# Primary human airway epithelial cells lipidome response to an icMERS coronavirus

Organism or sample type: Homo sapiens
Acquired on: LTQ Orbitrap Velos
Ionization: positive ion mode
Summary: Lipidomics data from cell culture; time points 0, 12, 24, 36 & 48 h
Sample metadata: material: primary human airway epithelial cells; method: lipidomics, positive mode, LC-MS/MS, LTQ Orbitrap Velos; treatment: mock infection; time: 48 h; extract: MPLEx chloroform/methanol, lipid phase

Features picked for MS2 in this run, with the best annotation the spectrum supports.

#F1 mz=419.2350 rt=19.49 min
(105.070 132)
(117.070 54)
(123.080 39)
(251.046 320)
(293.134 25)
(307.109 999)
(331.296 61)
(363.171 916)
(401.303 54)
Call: Ion C24H36O4P+, likely [M+H]+ of C24H35O4P; structure open. Class: Organic phosphoric acids and derivatives. (p = 0.95).
Assigned peaks: m/z 105.070 C8H9+; m/z 117.070 C9H9+; m/z 251.046 C12H12O4P+ loss of C12H24; m/z 307.109 C16H20O4P+ loss of C8H16; m/z 363.171 C20H28O4P+ loss of C4H8
Candidates for C24H35O4P [M+H]+, with the chance of each: 20% CC(C)(C)c1ccc(OP(=O)(O)Oc2ccccc2C(C)(C)C)c(C(C)(C)C)c1; 5% CC(C)(C)c1ccc(OP(=O)(O)Oc2ccc(C(C)(C)C)cc2C(C)(C)C)cc1 (in silico); 75% not listed

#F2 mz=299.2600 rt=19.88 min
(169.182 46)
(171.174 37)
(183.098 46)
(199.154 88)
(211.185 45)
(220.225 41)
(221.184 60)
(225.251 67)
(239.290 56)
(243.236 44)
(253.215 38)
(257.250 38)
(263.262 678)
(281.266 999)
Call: Unknown.

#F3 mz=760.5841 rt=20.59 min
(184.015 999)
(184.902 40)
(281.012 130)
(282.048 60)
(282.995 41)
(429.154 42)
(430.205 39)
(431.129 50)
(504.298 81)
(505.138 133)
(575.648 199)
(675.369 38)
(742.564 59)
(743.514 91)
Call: Ion formula C42H83NO8P+; adduct and structure open. Class: Glycerophospholipids. (p = 0.97).
Assigned peaks: m/z 184.015 C7H7NO3P+; m/z 575.648 C41H83+ loss of CNO8P

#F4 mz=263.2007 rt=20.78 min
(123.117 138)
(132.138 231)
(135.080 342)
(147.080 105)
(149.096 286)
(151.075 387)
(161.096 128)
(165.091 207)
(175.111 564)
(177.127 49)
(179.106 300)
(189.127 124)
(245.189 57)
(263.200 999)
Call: Ion formula C17H27O2+; adduct and structure open. (p = 0.99).
Assigned peaks: m/z 123.117 C9H15+ loss of C8H12O2; m/z 135.080 C9H11O+ loss of C8H16O; m/z 147.080 C10H11O+ loss of C7H16O; m/z 149.096 C10H13O+ loss of C7H14O; m/z 151.075 C9H11O2+ loss of C8H16; m/z 161.096 C11H13O+ loss of C6H14O; m/z 165.091 C10H13O2+ loss of C7H14; m/z 175.111 C12H15O+ loss of C5H12O; m/z 177.127 C12H17O+ loss of C5H10O; m/z 179.106 C11H15O2+ loss of C6H12; m/z 189.127 C13H17O+ loss of C4H10O; m/z 245.189 C17H25O+ loss of H2O; m/z 263.200 C17H27O2+ (precursor)

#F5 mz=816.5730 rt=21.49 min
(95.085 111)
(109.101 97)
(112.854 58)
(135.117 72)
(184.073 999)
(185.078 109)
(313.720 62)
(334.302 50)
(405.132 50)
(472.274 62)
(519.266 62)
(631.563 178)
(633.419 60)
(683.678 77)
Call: Ion C44H83NO10P+, likely [M+H]+ of C44H82NO10P; structure open. Class: Glycerophospholipids. (p = 0.93).
Assigned peaks: m/z 95.085 C7H11+; m/z 109.101 C8H13+; m/z 135.117 C10H15+; m/z 184.073 C5H15NO4P+; m/z 631.563 C41H75O4+ loss of C3H8NO6P

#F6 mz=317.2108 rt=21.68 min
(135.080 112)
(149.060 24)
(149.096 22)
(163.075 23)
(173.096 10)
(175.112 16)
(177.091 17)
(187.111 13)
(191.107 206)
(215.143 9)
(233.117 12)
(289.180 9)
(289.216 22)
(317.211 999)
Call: Ion formula C20H29O3+; adduct and structure open. (p = 0.99).
Assigned peaks: m/z 135.080 C9H11O+ loss of C11H18O2; m/z 149.060 C9H9O2+ loss of C11H20O; m/z 149.096 C10H13O+ loss of C10H16O2; m/z 163.075 C10H11O2+ loss of C10H18O; m/z 173.096 C12H13O+ loss of C8H16O2; m/z 175.112 C12H15O+ loss of C8H14O2; m/z 177.091 C11H13O2+ loss of C9H16O; m/z 187.111 C13H15O+ loss of C7H14O2; m/z 191.107 C12H15O2+ loss of C8H14O; m/z 215.143 C15H19O+ loss of C5H10O2; m/z 233.117 C14H17O3+ loss of C6H12; m/z 289.180 C18H25O3+ loss of C2H4; m/z 289.216 C19H29O2+ loss of CO; m/z 317.211 C20H29O3+ (precursor)

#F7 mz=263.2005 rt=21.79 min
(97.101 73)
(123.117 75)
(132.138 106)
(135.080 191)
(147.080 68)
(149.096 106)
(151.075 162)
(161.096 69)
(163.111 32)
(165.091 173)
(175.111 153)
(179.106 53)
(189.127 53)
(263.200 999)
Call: Ion formula C17H27O2+; adduct and structure open. (p = 0.99).
Assigned peaks: m/z 97.101 C7H13+ loss of C10H14O2; m/z 123.117 C9H15+ loss of C8H12O2; m/z 135.080 C9H11O+ loss of C8H16O; m/z 147.080 C10H11O+ loss of C7H16O; m/z 149.096 C10H13O+ loss of C7H14O; m/z 151.075 C9H11O2+ loss of C8H16; m/z 161.096 C11H13O+ loss of C6H14O; m/z 163.111 C11H15O+ loss of C6H12O; m/z 165.091 C10H13O2+ loss of C7H14; m/z 175.111 C12H15O+ loss of C5H12O; m/z 179.106 C11H15O2+ loss of C6H12; m/z 189.127 C13H17O+ loss of C4H10O; m/z 263.200 C17H27O2+ (precursor)

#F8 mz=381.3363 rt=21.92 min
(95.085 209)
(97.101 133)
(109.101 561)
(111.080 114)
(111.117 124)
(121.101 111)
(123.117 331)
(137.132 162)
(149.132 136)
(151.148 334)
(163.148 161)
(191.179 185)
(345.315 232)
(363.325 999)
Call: Level 3: related to FA 22:1, with +C2H2O (+42.0106 Da). That gives C24H44O3 ([M+H]+). The scaffold is a hypothesis.
Assigned peaks: m/z 95.085 C7H11+; m/z 97.101 C7H13+; m/z 109.101 C8H13+; m/z 111.080 C7H11O+; m/z 111.117 C8H15+; m/z 121.101 C9H13+; m/z 123.117 C9H15+; m/z 137.132 C10H17+; m/z 149.132 C11H17+; m/z 151.148 C11H19+; m/z 163.148 C12H19+; m/z 191.179 C14H23+ loss of C10H22O3; m/z 345.315 C24H41O+ loss of 2 H2O; m/z 363.325 C24H43O2+ loss of H2O

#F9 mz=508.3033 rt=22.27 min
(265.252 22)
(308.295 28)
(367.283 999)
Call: Ion formula C24H47NO8P+; adduct and structure open. Class: Glycerophospholipids. (p = 1.00).
Assigned peaks: m/z 367.283 C22H39O4+ loss of C2H8NO4P

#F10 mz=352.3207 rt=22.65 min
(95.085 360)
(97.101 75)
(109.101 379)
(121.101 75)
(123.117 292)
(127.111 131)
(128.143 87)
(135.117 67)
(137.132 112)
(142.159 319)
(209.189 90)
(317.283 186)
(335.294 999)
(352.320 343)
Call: Ion formula C22H42NO2+; adduct and structure open. (p = 0.99).
Assigned peaks: m/z 95.085 C7H11+; m/z 97.101 C7H13+; m/z 109.101 C8H13+; m/z 121.101 C9H13+; m/z 123.117 C9H15+; m/z 127.111 C8H15O+; m/z 128.143 C8H18N+; m/z 135.117 C10H15+; m/z 137.132 C10H17+; m/z 142.159 C9H20N+; m/z 209.189 C14H25O+ loss of C8H17NO; m/z 317.283 C22H37O+ loss of H2O + NH3; m/z 335.294 C22H39O2+ loss of NH3; m/z 352.320 C22H42NO2+ (precursor)

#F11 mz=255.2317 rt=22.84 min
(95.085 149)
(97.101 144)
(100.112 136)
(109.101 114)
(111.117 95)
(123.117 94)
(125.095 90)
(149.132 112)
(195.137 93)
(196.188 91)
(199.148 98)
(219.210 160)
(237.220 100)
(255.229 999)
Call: Ion formula C16H31O2+; adduct and structure open. (p = 1.00).
Assigned peaks: m/z 95.085 C7H11+ loss of C9H20O2; m/z 97.101 C7H13+ loss of C9H18O2; m/z 109.101 C8H13+ loss of C8H18O2; m/z 111.117 C8H15+ loss of C8H16O2; m/z 123.117 C9H15+ loss of C7H16O2; m/z 125.095 C8H13O+ loss of C8H18O; m/z 219.210 C16H27+ loss of 2 H2O; m/z 237.220 C16H29O+ loss of H2O; m/z 255.229 C16H31O2+ (precursor)

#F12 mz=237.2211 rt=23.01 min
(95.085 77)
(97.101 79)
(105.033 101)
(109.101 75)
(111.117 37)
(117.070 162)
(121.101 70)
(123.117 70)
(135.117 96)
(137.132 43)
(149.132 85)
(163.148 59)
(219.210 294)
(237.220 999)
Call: Ion formula C16H29O+; adduct and structure open. (p = 1.00).
Assigned peaks: m/z 95.085 C7H11+ loss of C9H18O; m/z 97.101 C7H13+ loss of C9H16O; m/z 109.101 C8H13+ loss of C8H16O; m/z 111.117 C8H15+ loss of C8H14O; m/z 121.101 C9H13+ loss of C7H16O; m/z 123.117 C9H15+ loss of C7H14O; m/z 135.117 C10H15+ loss of C6H14O; m/z 137.132 C10H17+ loss of C6H12O; m/z 149.132 C11H17+ loss of C5H12O; m/z 163.148 C12H19+ loss of C4H10O; m/z 219.210 C16H27+ loss of H2O; m/z 237.220 C16H29O+ (precursor)

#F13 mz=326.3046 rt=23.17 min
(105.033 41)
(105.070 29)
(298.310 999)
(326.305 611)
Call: Ion formula C20H40NO2+; adduct and structure open. (p = 1.00).
Assigned peaks: m/z 298.310 C19H40NO+ loss of CO; m/z 326.305 C20H40NO2+ (precursor)

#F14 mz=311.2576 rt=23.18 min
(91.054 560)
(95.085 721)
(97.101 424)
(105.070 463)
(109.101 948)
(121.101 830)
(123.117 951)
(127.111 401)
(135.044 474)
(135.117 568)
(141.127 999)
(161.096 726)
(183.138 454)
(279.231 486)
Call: Ion formula C19H35O3+; adduct and structure open. (p = 1.00).
Assigned peaks: m/z 91.054 C7H7+; m/z 95.085 C7H11+; m/z 97.101 C7H13+; m/z 105.070 C8H9+; m/z 109.101 C8H13+; m/z 121.101 C9H13+ loss of C10H22O3; m/z 123.117 C9H15+ loss of C10H20O3; m/z 127.111 C8H15O+ loss of C11H20O2; m/z 135.117 C10H15+ loss of C9H20O3; m/z 141.127 C9H17O+ loss of C10H18O2; m/z 161.096 C11H13O+ loss of C8H22O2; m/z 183.138 C11H19O2+ loss of C8H16O; m/z 279.231 C18H31O2+ loss of CH4O
Candidates for C19H34O3 [M+H]+, with the chance of each: 17% S-Methoprene, COC(C)(C)CCCC(C)CC=CC(C)=CC(=O)OC(C)C; 83% not listed

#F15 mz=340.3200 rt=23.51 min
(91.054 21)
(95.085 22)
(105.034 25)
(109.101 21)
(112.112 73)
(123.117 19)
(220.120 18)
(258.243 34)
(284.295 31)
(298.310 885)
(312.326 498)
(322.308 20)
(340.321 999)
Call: Ion formula C21H42NO2+; adduct and structure open. (p = 1.00).
Assigned peaks: m/z 112.112 C7H14N+; m/z 298.310 C19H40NO+ loss of C2H2O; m/z 312.326 C20H42NO+ loss of CO; m/z 340.321 C21H42NO2+ (precursor)
Candidates for C21H41NO2 [M+H]+, with the chance of each: 10% N-acetyl-N-methyloctadecanamide, CCCCCCCCCCCCCCCCCC(=O)N(C)C(C)=O; 90% not listed

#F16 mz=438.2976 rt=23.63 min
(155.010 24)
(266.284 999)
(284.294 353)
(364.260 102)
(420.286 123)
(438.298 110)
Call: [M+H]+ of LPE O-16:1, C21H44NO6P; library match, given at the level the spectrum supports. Belongs to ether lysophosphatidylethanolamine.
Assigned peaks: m/z 155.010 C3H8O5P+; m/z 266.284 C18H36N+ loss of C3H9O6P; m/z 284.294 C18H38NO+ loss of C3H7O5P; m/z 364.260 C18H39NO4P+ loss of C3H6O2; m/z 420.286 C21H43NO5P+ loss of H2O; m/z 438.298 C21H45NO6P+ (precursor)

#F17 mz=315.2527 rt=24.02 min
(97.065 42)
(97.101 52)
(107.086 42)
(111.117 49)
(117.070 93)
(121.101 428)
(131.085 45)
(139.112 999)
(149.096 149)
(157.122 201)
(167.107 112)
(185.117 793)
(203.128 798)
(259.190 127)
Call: C18H34O4, seen as [M+H]+. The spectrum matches Dibutyl sebacate, CCCCOC(=O)CCCCCCCCC(=O)OCCCC (MSI level 2). Stereochemistry is not determined. Belongs to Lipids and lipid-like molecules / Fatty Acyls.
Assigned peaks: m/z 97.065 C6H9O+; m/z 97.101 C7H13+; m/z 107.086 C8H11+; m/z 111.117 C8H15+; m/z 121.101 C9H13+ loss of C9H22O4; m/z 131.085 C10H11+ loss of C8H24O4; m/z 139.112 C9H15O+ loss of C9H20O3; m/z 149.096 C10H13O+ loss of C8H22O3; m/z 157.122 C9H17O2+ (piece *CCCCC(=O)OCCCC); m/z 167.107 C10H15O2+ loss of C8H20O2; m/z 185.117 C10H17O3+ loss of C8H18O; m/z 203.128 C10H19O4+ loss of C8H16; m/z 259.190 C14H27O4+ (piece *OC(=O)CCCCCCCCC(=O)OCCCC)

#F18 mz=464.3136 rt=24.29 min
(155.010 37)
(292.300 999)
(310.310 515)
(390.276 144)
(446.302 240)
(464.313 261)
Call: [M+H]+ of LPE O-18:2, C23H46NO6P. (p = 0.95).
Assigned peaks: m/z 292.300 C20H38N+ loss of C3H9O6P; m/z 310.310 C20H40NO+ loss of C3H7O5P; m/z 390.276 C20H41NO4P+ loss of C3H6O2; m/z 446.302 C23H45NO5P+ loss of H2O; m/z 464.313 C23H47NO6P+ (precursor)

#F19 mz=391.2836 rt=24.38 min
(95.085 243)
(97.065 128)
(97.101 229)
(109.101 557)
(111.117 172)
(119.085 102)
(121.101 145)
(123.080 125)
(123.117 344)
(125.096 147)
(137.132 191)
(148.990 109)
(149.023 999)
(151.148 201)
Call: Ion C24H39O4+, likely [M+H]+ of C24H38O4; structure open. (p = 0.92).
Assigned peaks: m/z 95.085 C7H11+; m/z 97.065 C6H9O+; m/z 97.101 C7H13+; m/z 109.101 C8H13+; m/z 111.117 C8H15+; m/z 119.085 C9H11+; m/z 121.101 C9H13+; m/z 123.080 C8H11O+; m/z 123.117 C9H15+; m/z 125.096 C8H13O+; m/z 137.132 C10H17+; m/z 149.023 C8H5O3+; m/z 151.148 C11H19+

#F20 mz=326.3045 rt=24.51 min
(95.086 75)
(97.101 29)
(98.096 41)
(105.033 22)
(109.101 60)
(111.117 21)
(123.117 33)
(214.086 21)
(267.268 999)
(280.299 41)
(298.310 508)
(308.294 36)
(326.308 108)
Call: Ion C20H40NO2+, likely [M+H]+ of C20H39NO2; structure open. (p = 0.73).
Assigned peaks: m/z 95.086 C7H11+; m/z 98.096 C6H12N+; m/z 109.101 C8H13+; m/z 267.268 C18H35O+ loss of C2H5NO; m/z 280.299 C19H38N+ loss of CH2O2; m/z 298.310 C19H40NO+ loss of CO; m/z 326.308 C20H40NO2+ (precursor)
Candidates for C20H39NO2 [M+H]+, with the chance of each: 13% N-(2-oxoethyl)octadecanamide, CCCCCCCCCCCCCCCCCC(=O)NCC=O; 87% not listed

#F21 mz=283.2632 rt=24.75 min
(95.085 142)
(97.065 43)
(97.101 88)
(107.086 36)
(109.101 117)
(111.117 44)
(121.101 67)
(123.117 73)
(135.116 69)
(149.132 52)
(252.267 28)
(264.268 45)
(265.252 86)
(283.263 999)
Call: Ion formula C18H35O2+; adduct and structure open. (p = 1.00).
Assigned peaks: m/z 95.085 C7H11+ loss of C11H24O2; m/z 97.065 C6H9O+ loss of C12H26O; m/z 97.101 C7H13+ loss of C11H22O2; m/z 107.086 C8H11+ loss of C10H24O2; m/z 109.101 C8H13+ loss of C10H22O2; m/z 111.117 C8H15+ loss of C10H20O2; m/z 121.101 C9H13+ loss of C9H22O2; m/z 123.117 C9H15+ loss of C9H20O2; m/z 135.116 C10H15+ loss of C8H20O2; m/z 149.132 C11H17+ loss of C7H18O2; m/z 265.252 C18H33O+ loss of H2O; m/z 283.263 C18H35O2+ (precursor)

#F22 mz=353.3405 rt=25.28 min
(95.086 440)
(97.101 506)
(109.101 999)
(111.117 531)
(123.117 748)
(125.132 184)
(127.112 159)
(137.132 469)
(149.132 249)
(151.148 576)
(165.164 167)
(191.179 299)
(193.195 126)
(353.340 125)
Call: Ion C23H45O2+, likely [M+H]+ of C23H44O2; structure open. (p = 0.93).
Assigned peaks: m/z 95.086 C7H11+; m/z 97.101 C7H13+; m/z 109.101 C8H13+; m/z 111.117 C8H15+; m/z 123.117 C9H15+; m/z 125.132 C9H17+; m/z 127.112 C8H15O+; m/z 137.132 C10H17+; m/z 149.132 C11H17+; m/z 151.148 C11H19+; m/z 165.164 C12H21+ loss of C11H24O2; m/z 191.179 C14H23+ loss of C9H22O2; m/z 193.195 C14H25+ loss of C9H20O2; m/z 353.340 C23H45O2+ (precursor)

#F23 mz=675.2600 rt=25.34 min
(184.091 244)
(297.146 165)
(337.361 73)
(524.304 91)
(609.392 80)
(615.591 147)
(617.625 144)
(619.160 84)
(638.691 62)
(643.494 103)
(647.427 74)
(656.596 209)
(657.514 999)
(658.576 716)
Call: No confident match or formula.

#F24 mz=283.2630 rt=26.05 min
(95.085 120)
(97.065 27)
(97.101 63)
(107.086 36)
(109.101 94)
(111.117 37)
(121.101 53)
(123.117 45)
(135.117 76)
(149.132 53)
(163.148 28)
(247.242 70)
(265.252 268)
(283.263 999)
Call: Ion formula C18H35O2+; adduct and structure open. (p = 1.00).
Assigned peaks: m/z 95.085 C7H11+ loss of C11H24O2; m/z 97.065 C6H9O+ loss of C12H26O; m/z 97.101 C7H13+ loss of C11H22O2; m/z 107.086 C8H11+ loss of C10H24O2; m/z 109.101 C8H13+ loss of C10H22O2; m/z 111.117 C8H15+ loss of C10H20O2; m/z 121.101 C9H13+ loss of C9H22O2; m/z 123.117 C9H15+ loss of C9H20O2; m/z 135.117 C10H15+ loss of C8H20O2; m/z 149.132 C11H17+ loss of C7H18O2; m/z 247.242 C18H31+ loss of 2 H2O; m/z 265.252 C18H33O+ loss of H2O; m/z 283.263 C18H35O2+ (precursor)

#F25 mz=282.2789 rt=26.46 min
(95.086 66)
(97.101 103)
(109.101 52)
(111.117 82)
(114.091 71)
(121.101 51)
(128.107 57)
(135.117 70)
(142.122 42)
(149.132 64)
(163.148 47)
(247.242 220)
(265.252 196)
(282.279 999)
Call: FA 18:1 amide, C18H35NO, [M+H]+ (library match). Double-bond position and branching are not determined. Belongs to fatty acid amide.
Assigned peaks: m/z 95.086 C7H11+ loss of C11H25NO; m/z 97.101 C7H13+ loss of C11H23NO; m/z 109.101 C8H13+ loss of C10H23NO; m/z 111.117 C8H15+ loss of C10H21NO; m/z 114.091 C6H12NO+ loss of C12H24; m/z 121.101 C9H13+ loss of C9H23NO; m/z 128.107 C7H14NO+ loss of C11H22; m/z 135.117 C10H15+ loss of C8H21NO; m/z 142.122 C8H16NO+ loss of C10H20; m/z 149.132 C11H17+ loss of C7H19NO; m/z 247.242 C18H31+ loss of H2O + NH3; m/z 265.252 C18H33O+ loss of NH3; m/z 282.279 C18H36NO+ (precursor)

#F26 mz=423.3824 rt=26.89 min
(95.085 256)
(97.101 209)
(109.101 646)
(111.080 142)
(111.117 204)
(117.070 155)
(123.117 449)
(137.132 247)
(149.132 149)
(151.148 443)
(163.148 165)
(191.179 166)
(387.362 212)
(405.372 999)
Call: Ion formula C27H51O3+; adduct and structure open. (p = 0.93).
Assigned peaks: m/z 95.085 C7H11+; m/z 97.101 C7H13+; m/z 109.101 C8H13+; m/z 111.080 C7H11O+; m/z 111.117 C8H15+; m/z 117.070 C9H9+; m/z 123.117 C9H15+; m/z 137.132 C10H17+; m/z 149.132 C11H17+; m/z 151.148 C11H19+; m/z 163.148 C12H19+; m/z 191.179 C14H23+; m/z 387.362 C27H47O+ loss of 2 H2O; m/z 405.372 C27H49O2+ loss of H2O

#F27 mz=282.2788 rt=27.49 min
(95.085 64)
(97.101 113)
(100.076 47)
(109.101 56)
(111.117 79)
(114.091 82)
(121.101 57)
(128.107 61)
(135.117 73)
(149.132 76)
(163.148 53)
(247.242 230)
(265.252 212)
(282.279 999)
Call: [M+H]+ of FA 18:1 amide, C18H35NO; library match, given at the level the spectrum supports. Double-bond position and branching are not determined. Class: fatty acid amide.
Assigned peaks: m/z 95.085 C7H11+ loss of C11H25NO; m/z 97.101 C7H13+ loss of C11H23NO; m/z 100.076 C5H10NO+ loss of C13H26; m/z 109.101 C8H13+ loss of C10H23NO; m/z 111.117 C8H15+ loss of C10H21NO; m/z 114.091 C6H12NO+ loss of C12H24; m/z 121.101 C9H13+ loss of C9H23NO; m/z 128.107 C7H14NO+ loss of C11H22; m/z 135.117 C10H15+ loss of C8H21NO; m/z 149.132 C11H17+ loss of C7H19NO; m/z 247.242 C18H31+ loss of H2O + NH3; m/z 265.252 C18H33O+ loss of NH3; m/z 282.279 C18H36NO+ (precursor)

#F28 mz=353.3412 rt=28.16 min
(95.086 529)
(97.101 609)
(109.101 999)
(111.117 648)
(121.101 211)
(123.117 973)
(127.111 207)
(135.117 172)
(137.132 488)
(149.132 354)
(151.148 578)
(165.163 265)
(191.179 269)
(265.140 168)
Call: Ion C23H45O2+, likely [M+H]+ of C23H44O2; structure open. (p = 0.91).
Assigned peaks: m/z 95.086 C7H11+; m/z 97.101 C7H13+; m/z 109.101 C8H13+; m/z 111.117 C8H15+; m/z 121.101 C9H13+; m/z 123.117 C9H15+; m/z 127.111 C8H15O+; m/z 135.117 C10H15+; m/z 137.132 C10H17+; m/z 149.132 C11H17+; m/z 151.148 C11H19+; m/z 165.163 C12H21+ loss of C11H24O2; m/z 191.179 C14H23+ loss of C9H22O2

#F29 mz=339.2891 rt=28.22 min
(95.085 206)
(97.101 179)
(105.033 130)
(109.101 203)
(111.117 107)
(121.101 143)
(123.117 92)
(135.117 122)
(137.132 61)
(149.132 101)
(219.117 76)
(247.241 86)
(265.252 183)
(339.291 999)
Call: Ion formula C21H39O3+; adduct and structure open. (p = 1.00).
Assigned peaks: m/z 95.085 C7H11+; m/z 97.101 C7H13+; m/z 105.033 C7H5O+; m/z 109.101 C8H13+; m/z 111.117 C8H15+; m/z 121.101 C9H13+; m/z 123.117 C9H15+; m/z 135.117 C10H15+; m/z 137.132 C10H17+; m/z 149.132 C11H17+ loss of C10H22O3; m/z 247.241 C18H31+ loss of C3H8O3; m/z 265.252 C18H33O+ loss of C3H6O2; m/z 339.291 C21H39O3+ (precursor)

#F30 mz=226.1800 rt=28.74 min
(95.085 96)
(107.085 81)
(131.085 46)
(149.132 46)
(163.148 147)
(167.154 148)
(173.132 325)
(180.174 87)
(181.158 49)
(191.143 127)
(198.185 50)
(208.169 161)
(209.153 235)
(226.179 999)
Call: Ion formula C13H24NO2+; adduct and structure open. (p = 1.00).
Assigned peaks: m/z 95.085 C7H11+ loss of C6H13NO2; m/z 107.085 C8H11+ loss of C5H13NO2; m/z 131.085 C10H11+ loss of C3H13NO2; m/z 149.132 C11H17+ loss of C2H7NO2; m/z 163.148 C12H19+ loss of CH5NO2; m/z 173.132 C13H17+ loss of 2 H2O + NH3; m/z 180.174 C12H22N+ loss of CH2O2; m/z 181.158 C12H21O+ loss of CH3NO; m/z 191.143 C13H19O+ loss of H2O + NH3; m/z 198.185 C12H24NO+ loss of CO; m/z 208.169 C13H22NO+ loss of H2O; m/z 209.153 C13H21O2+ loss of NH3; m/z 226.179 C13H24NO2+ (precursor)
